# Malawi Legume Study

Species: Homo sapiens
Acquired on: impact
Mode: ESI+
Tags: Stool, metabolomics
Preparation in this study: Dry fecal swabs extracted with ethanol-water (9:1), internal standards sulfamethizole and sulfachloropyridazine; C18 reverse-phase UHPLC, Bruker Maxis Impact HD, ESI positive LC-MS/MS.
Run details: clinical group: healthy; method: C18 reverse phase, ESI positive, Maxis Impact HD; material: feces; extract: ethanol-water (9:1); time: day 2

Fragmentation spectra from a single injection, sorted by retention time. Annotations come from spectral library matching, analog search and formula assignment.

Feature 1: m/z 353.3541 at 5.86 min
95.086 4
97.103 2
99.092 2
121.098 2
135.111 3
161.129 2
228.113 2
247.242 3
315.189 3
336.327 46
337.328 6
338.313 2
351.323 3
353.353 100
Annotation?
Likely formula C22H44N2O ([M+H]+, ion C22H45N2O+).
Fragment ions: m/z 353.353 precursor | m/z 336.327 C22H42NO+ (NH3 lost) | m/z 99.092 C5H11N2+ | m/z 95.086 C7H11+

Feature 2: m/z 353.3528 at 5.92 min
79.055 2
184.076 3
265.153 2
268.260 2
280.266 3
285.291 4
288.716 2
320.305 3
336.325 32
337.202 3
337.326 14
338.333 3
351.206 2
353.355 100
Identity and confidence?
Likely formula C22H44N2O ([M+H]+, ion C22H45N2O+).
Fragment ions: m/z 353.355 precursor | m/z 336.325 C22H42NO+ (NH3 lost) | m/z 285.291 C17H37N2O+ (C5H8 lost) | m/z 79.055 C6H7+

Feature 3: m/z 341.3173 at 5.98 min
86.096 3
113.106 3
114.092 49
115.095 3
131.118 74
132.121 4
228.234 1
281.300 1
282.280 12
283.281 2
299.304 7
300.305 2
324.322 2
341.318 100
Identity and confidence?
Likely formula C20H40N2O2 ([M+H]+, ion C20H41N2O2+). Likely class: Carboximidic acids and derivatives.
Structure candidates for C20H40N2O2 [M+H]+, most likely first: N-Acetyl-Myristoyl-Putrescine, CCCCCCCCCCCCCC(=O)NCCCCNC(C)=O (in silico), p=9% | none of these, p=91%
Fragment ions: m/z 341.318 precursor | m/z 282.280 C18H36NO+ (C2H5NO lost) | m/z 131.118 C6H15N2O+ | m/z 114.092 C6H12NO+

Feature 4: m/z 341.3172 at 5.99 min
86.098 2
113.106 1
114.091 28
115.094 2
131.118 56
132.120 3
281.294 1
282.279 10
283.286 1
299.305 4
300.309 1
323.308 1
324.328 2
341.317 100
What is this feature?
Likely formula C20H40N2O2 ([M+H]+, ion C20H41N2O2+). Likely class: Carboximidic acids and derivatives.
Structure candidates for C20H40N2O2 [M+H]+, most likely first: N-Acetyl-Myristoyl-Putrescine, CCCCCCCCCCCCCC(=O)NCCCCNC(C)=O (in silico), p=9% | none of these, p=91%
Fragment ions: m/z 341.317 precursor | m/z 299.305 C18H39N2O+ (C2H2O lost) | m/z 282.279 C18H36NO+ (C2H5NO lost) | m/z 131.118 C6H15N2O+ | m/z 114.091 C6H12NO+

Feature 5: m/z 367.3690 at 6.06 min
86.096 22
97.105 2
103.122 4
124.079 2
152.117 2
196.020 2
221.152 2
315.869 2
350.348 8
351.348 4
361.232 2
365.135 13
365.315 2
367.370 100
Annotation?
Likely formula C23H46N2O ([M+H]+, ion C23H47N2O+).
Fragment ions: m/z 367.370 precursor | m/z 103.122 C5H15N2+ | m/z 86.096 C5H12N+

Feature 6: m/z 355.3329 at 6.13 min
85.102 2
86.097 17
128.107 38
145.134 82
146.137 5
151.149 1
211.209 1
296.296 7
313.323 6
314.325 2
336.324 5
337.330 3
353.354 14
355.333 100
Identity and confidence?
Likely formula C21H42N2O2 ([M+H]+, ion C21H43N2O2+). Likely class: Carboximidic acids and derivatives.
Structure candidates for C21H42N2O2 [M+H]+, most likely first: CCCCCCCCCCCCCC(=O)NCCCCCNC(C)=O (in silico), p=20% | none of these, p=80%
Fragment ions: m/z 355.333 precursor | m/z 313.323 C19H41N2O+ (C2H2O lost) | m/z 296.296 C19H38NO+ (C2H5NO lost) | m/z 145.134 C7H17N2O+ | m/z 128.107 C7H14NO+ | m/z 86.097 C5H12N+

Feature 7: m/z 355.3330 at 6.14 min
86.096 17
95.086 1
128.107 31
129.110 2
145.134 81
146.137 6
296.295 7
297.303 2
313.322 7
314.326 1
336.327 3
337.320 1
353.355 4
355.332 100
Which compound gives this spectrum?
Likely formula C21H42N2O2 ([M+H]+, ion C21H43N2O2+).
Structure candidates for C21H42N2O2 [M+H]+, most likely first: CCCCCCCCCCCCCC(=O)NCCCCCNC(C)=O (in silico), p=20% | none of these, p=80%
Fragment ions: m/z 355.332 precursor | m/z 313.322 C19H41N2O+ (C2H2O lost) | m/z 296.295 C19H38NO+ (C2H5NO lost) | m/z 145.134 C7H17N2O+ | m/z 128.107 C7H14NO+ | m/z 86.096 C5H12N+

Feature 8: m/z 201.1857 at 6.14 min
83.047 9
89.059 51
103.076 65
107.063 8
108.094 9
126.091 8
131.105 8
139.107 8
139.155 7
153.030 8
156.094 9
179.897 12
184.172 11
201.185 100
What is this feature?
Likely formula C12H24O2 ([M+H]+, ion C12H25O2+). Likely class: Fatty Acyls.
Structure candidates for C12H24O2 [M+H]+, most likely first: Dodecanoic acid, CCCCCCCCCCCC(=O)O, p=30% | Decyl acetate, CCCCCCCCCCOC(C)=O, p=18% | Methyl undecanoate, CCCCCCCCCCC(=O)OC, p=9% | Octyl butyrate, CCCCCCCCOC(=O)CCC, p=4% | none of these, p=39%
Fragment ions: m/z 201.185 precursor | m/z 103.076 C5H11O2+ (C7H14 lost)

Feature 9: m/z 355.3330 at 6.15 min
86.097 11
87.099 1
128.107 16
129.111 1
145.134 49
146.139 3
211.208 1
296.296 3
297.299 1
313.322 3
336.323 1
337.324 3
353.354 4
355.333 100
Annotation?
Likely formula C21H42N2O2 ([M+H]+, ion C21H43N2O2+). Likely class: Carboximidic acids and derivatives.
Structure candidates for C21H42N2O2 [M+H]+, most likely first: CCCCCCCCCCCCCC(=O)NCCCCCNC(C)=O (in silico), p=20% | none of these, p=80%
Fragment ions: m/z 355.333 precursor | m/z 313.322 C19H41N2O+ (C2H2O lost) | m/z 296.296 C19H38NO+ (C2H5NO lost) | m/z 145.134 C7H17N2O+ | m/z 128.107 C7H14NO+ | m/z 86.097 C5H12N+

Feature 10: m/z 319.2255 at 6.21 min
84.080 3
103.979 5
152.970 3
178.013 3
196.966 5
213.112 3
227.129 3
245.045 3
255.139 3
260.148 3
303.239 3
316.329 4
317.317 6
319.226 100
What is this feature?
Not annotated.

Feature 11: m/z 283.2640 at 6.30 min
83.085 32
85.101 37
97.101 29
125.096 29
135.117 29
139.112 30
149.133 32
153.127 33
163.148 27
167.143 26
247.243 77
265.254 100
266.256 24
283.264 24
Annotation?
Ion formula C18H35O2+; adduct and structure open.
Fragment ions: m/z 283.264 precursor | m/z 265.254 C18H33O+ (H2O lost) | m/z 247.243 C18H31+ (2 H2O lost) | m/z 167.143 C11H19O+ | m/z 153.127 C10H17O+ | m/z 149.133 C11H17+ | m/z 139.112 C9H15O+ | m/z 135.117 C10H15+ | m/z 125.096 C8H13O+ | m/z 97.101 C7H13+ | m/z 85.101 C6H13+ | m/z 83.085 C6H11+

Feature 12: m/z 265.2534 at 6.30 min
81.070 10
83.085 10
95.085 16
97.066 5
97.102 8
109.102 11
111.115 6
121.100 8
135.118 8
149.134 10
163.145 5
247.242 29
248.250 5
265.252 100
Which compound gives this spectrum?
Ion formula C18H33O+; adduct and structure open. Likely class: Fatty Acyls.
Fragment ions: m/z 265.252 precursor | m/z 247.242 C18H31+ (H2O lost) | m/z 149.134 C11H17+ | m/z 135.118 C10H15+ | m/z 109.102 C8H13+ | m/z 97.102 C7H13+ | m/z 95.085 C7H11+ | m/z 83.085 C6H11+ | m/z 81.070 C6H9+

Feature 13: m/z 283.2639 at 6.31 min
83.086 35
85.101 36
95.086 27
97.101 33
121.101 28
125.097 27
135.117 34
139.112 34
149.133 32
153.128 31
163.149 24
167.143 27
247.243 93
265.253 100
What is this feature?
Ion formula C18H35O2+; adduct and structure open.
Fragment ions: m/z 265.253 C18H33O+ (H2O lost) | m/z 247.243 C18H31+ (2 H2O lost) | m/z 167.143 C11H19O+ | m/z 153.128 C10H17O+ | m/z 149.133 C11H17+ | m/z 139.112 C9H15O+ | m/z 135.117 C10H15+ | m/z 125.097 C8H13O+ | m/z 121.101 C9H13+ | m/z 97.101 C7H13+ | m/z 95.086 C7H11+ | m/z 85.101 C6H13+ | m/z 83.086 C6H11+

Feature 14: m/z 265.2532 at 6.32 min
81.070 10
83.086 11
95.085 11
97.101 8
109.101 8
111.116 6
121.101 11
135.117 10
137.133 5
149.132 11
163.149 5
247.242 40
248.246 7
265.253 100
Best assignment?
Ion formula C18H33O+; adduct and structure open. Likely class: Fatty Acyls.
Fragment ions: m/z 265.253 precursor | m/z 247.242 C18H31+ (H2O lost) | m/z 137.133 C10H17+ | m/z 135.117 C10H15+ | m/z 121.101 C9H13+ | m/z 111.116 C8H15+ | m/z 109.101 C8H13+ | m/z 97.101 C7H13+ | m/z 95.085 C7H11+ | m/z 83.086 C6H11+ | m/z 81.070 C6H9+

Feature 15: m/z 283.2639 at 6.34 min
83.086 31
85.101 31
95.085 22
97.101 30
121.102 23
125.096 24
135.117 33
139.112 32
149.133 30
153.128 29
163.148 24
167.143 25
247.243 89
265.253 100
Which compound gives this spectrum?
Ion formula C18H35O2+; adduct and structure open.
Fragment ions: m/z 265.253 C18H33O+ (H2O lost) | m/z 247.243 C18H31+ (2 H2O lost) | m/z 167.143 C11H19O+ | m/z 153.128 C10H17O+ | m/z 149.133 C11H17+ | m/z 139.112 C9H15O+ | m/z 135.117 C10H15+ | m/z 125.096 C8H13O+ | m/z 121.102 C9H13+ | m/z 97.101 C7H13+ | m/z 95.085 C7H11+ | m/z 85.101 C6H13+ | m/z 83.086 C6H11+

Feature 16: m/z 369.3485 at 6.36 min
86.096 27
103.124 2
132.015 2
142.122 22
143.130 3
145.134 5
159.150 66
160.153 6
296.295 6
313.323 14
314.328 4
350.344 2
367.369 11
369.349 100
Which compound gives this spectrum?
Tentative composition C22H45N2O2+.
Fragment ions: m/z 369.349 precursor | m/z 313.323 C19H41N2O+ (C3H4O lost) | m/z 296.295 C19H38NO+ (C3H7NO lost) | m/z 159.150 C8H19N2O+ | m/z 145.134 C7H17N2O+ | m/z 142.122 C8H16NO+ | m/z 86.096 C5H12N+

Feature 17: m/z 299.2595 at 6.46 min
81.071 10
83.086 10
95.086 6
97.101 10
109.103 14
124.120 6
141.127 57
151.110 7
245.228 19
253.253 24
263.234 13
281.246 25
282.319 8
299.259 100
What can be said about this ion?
Ion formula C18H35O3+; adduct and structure open.
Structure candidates for C18H34O3 [M+H]+, most likely first: FA 18:1+1O, CCCCCCCCC1OC1CCCCCCCC(=O)O, p=10% | 10-Oxooctadecanoic acid, CCCCCCCCC(=O)CCCCCCCCC(=O)O, p=5% | none of these, p=85%
Fragment ions: m/z 299.259 precursor | m/z 253.253 C17H33O+ (CH2O2 lost) | m/z 245.228 C18H29+ (3 H2O lost) | m/z 141.127 C9H17O+ | m/z 97.101 C7H13+ | m/z 95.086 C7H11+ | m/z 83.086 C6H11+ | m/z 81.071 C6H9+

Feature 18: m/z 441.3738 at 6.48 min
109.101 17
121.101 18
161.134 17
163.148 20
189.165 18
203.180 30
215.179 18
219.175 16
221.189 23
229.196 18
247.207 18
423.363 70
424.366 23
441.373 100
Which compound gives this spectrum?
[M+H]+ of C30H48O2. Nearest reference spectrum Soyaspongenol C, C1CC2(C)C(=CCC3C4(C)CCC(O)C(C)(CO)C4CCC32C)C2CC(C)(C)C=CC12C; the fit is partial, so an isomer is as likely. (Prenol lipids).
Fragment ions: m/z 441.373 precursor | m/z 423.363 C30H47O+ (H2O lost) | m/z 247.207 C17H27O+ | m/z 229.196 C17H25+ | m/z 221.189 C15H25O+ | m/z 219.175 C15H23O+ | m/z 215.179 C16H23+ | m/z 203.180 C15H23+ | m/z 189.165 C14H21+ | m/z 163.148 C12H19+ | m/z 121.101 C9H13+ | m/z 109.101 C8H13+

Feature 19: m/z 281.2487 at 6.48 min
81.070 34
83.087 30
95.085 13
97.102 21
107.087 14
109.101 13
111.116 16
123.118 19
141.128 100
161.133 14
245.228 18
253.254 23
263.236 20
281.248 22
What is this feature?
Ion formula C18H33O2+; adduct and structure open.
Fragment ions: m/z 281.248 precursor | m/z 253.254 C17H33O+ (CO lost) | m/z 245.228 C18H29+ (2 H2O lost) | m/z 141.128 C9H17O+ | m/z 123.118 C9H15+ | m/z 111.116 C8H15+ | m/z 109.101 C8H13+ | m/z 107.087 C8H11+ | m/z 97.102 C7H13+ | m/z 83.087 C6H11+ | m/z 81.070 C6H9+

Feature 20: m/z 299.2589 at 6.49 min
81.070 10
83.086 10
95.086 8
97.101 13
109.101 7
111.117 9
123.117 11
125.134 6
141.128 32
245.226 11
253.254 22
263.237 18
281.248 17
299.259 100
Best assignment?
Ion formula C18H35O3+; adduct and structure open. Likely class: Fatty Acyls.
Fragment ions: m/z 299.259 precursor | m/z 281.248 C18H33O2+ (H2O lost) | m/z 263.237 C18H31O+ (2 H2O lost) | m/z 253.254 C17H33O+ (CH2O2 lost) | m/z 245.226 C18H29+ (3 H2O lost) | m/z 141.128 C9H17O+ | m/z 125.134 C9H17+ | m/z 123.117 C9H15+ | m/z 111.117 C8H15+ | m/z 109.101 C8H13+ | m/z 97.101 C7H13+ | m/z 95.086 C7H11+ | m/z 83.086 C6H11+ | m/z 81.070 C6H9+

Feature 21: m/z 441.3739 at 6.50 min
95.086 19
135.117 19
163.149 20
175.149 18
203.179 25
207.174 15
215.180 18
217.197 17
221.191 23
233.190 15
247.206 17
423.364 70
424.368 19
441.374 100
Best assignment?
Formula C30H48O2, ion [M+H]+. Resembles Soyaspongenol C (CC1(C)C=CC2(C)CCC3(C)C(=CCC4C5(C)CCC(O)C(C)(CO)C5CCC43C)C2C1) but not peak for peak; possibly an isomer.
Fragment ions: m/z 441.374 precursor | m/z 423.364 C30H47O+ (H2O lost) | m/z 247.206 C17H27O+ | m/z 233.190 C16H25O+ | m/z 221.191 C15H25O+ | m/z 217.197 C16H25+ | m/z 215.180 C16H23+ | m/z 203.179 C15H23+ | m/z 175.149 C13H19+ | m/z 163.149 C12H19+ | m/z 135.117 C10H15+ | m/z 95.086 C7H11+

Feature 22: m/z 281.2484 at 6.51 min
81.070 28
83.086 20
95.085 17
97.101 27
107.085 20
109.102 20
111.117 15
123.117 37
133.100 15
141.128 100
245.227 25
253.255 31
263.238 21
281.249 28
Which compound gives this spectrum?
Ion formula C18H33O2+; adduct and structure open.
Fragment ions: m/z 281.249 precursor | m/z 263.238 C18H31O+ (H2O lost) | m/z 253.255 C17H33O+ (CO lost) | m/z 245.227 C18H29+ (2 H2O lost) | m/z 141.128 C9H17O+ | m/z 133.100 C10H13+ | m/z 123.117 C9H15+ | m/z 111.117 C8H15+ | m/z 107.085 C8H11+ | m/z 97.101 C7H13+ | m/z 95.085 C7H11+ | m/z 83.086 C6H11+ | m/z 81.070 C6H9+

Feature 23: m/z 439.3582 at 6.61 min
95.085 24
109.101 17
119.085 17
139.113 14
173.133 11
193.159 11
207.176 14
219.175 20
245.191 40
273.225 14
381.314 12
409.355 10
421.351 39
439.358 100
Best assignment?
Ion formula C30H47O2+; adduct and structure open.
Fragment ions: m/z 439.358 precursor | m/z 381.314 C27H41O+ (C3H6O lost) | m/z 245.191 C17H25O+ | m/z 219.175 C15H23O+ | m/z 207.176 C14H23O+ | m/z 193.159 C13H21O+ | m/z 173.133 C13H17+ | m/z 139.113 C9H15O+ | m/z 119.085 C9H11+ | m/z 109.101 C8H13+ | m/z 95.085 C7H11+

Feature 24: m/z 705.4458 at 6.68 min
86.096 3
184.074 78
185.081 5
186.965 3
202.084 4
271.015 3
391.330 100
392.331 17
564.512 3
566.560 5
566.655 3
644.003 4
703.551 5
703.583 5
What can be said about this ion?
No confident match or formula.

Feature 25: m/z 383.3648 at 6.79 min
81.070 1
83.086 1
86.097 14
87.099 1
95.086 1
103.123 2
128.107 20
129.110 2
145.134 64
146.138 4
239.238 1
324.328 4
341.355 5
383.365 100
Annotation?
Likely formula C23H46N2O2 ([M+H]+, ion C23H47N2O2+).
Structure candidates for C23H46N2O2 [M+H]+, most likely first: CCCCCCCCCCCCCCCC(=O)NCCCCCNC(C)=O (in silico), p=19% | none of these, p=81%
Fragment ions: m/z 383.365 precursor | m/z 341.355 C21H45N2O+ (C2H2O lost) | m/z 324.328 C21H42NO+ (C2H5NO lost) | m/z 145.134 C7H17N2O+ | m/z 128.107 C7H14NO+ | m/z 86.097 C5H12N+

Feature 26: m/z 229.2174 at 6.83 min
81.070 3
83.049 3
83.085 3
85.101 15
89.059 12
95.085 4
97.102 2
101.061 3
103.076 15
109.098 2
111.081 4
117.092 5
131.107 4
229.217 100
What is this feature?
Likely formula C14H28O2 ([M+H]+, ion C14H29O2+).
Structure candidates for C14H28O2 [M+H]+, most likely first: Ethyl dodecanoate, CCCCCCCCCCCC(=O)OCC, p=8% | Myristic acid, CCCCCCCCCCCCCC(=O)O, p=7% | none of these, p=85%
Fragment ions: m/z 229.217 precursor | m/z 131.107 C7H15O2+ (C7H14 lost) | m/z 117.092 C6H13O2+ | m/z 111.081 C7H11O+ | m/z 103.076 C5H11O2+ | m/z 101.061 C5H9O2+ | m/z 97.102 C7H13+ | m/z 95.085 C7H11+ | m/z 85.101 C6H13+ | m/z 83.085 C6H11+ | m/z 83.049 C5H7O+ | m/z 81.070 C6H9+

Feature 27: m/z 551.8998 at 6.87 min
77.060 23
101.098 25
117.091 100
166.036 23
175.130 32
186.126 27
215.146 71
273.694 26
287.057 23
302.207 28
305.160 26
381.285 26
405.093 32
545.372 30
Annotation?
No annotation.

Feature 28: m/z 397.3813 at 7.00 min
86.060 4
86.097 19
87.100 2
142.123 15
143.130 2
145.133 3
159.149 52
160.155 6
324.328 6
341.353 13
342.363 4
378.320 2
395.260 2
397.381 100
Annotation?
Likely formula C24H48N2O2 ([M+H]+, ion C24H49N2O2+).
Structure candidates for C24H48N2O2 [M+H]+, most likely first: CCCCCCCCCCCCCCCC(=O)NCCCCCNC(=O)CC (in silico), p=13% | none of these, p=87%
Fragment ions: m/z 397.381 precursor | m/z 341.353 C21H45N2O+ (C3H4O lost) | m/z 324.328 C21H42NO+ (C3H7NO lost) | m/z 159.149 C8H19N2O+ | m/z 145.133 C7H17N2O+ | m/z 142.123 C8H16NO+ | m/z 86.097 C5H12N+ | m/z 86.060 C4H8NO+

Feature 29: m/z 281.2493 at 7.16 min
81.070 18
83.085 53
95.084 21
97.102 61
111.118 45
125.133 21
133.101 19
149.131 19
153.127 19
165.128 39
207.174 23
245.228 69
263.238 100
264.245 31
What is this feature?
Likely formula C18H32O2 ([M+H]+, ion C18H33O2+). Likely class: Fatty Acyls.
Fragment ions: m/z 263.238 C18H31O+ (H2O lost) | m/z 245.228 C18H29+ (2 H2O lost) | m/z 207.174 C14H23O+ (C4H10O lost) | m/z 165.128 C11H17O+ | m/z 153.127 C10H17O+ | m/z 133.101 C10H13+ | m/z 125.133 C9H17+ | m/z 111.118 C8H15+ | m/z 97.102 C7H13+ | m/z 83.085 C6H11+ | m/z 81.070 C6H9+

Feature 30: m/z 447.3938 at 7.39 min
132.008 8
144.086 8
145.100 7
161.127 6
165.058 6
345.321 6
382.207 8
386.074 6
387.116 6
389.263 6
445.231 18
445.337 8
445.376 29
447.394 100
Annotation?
Unassigned.
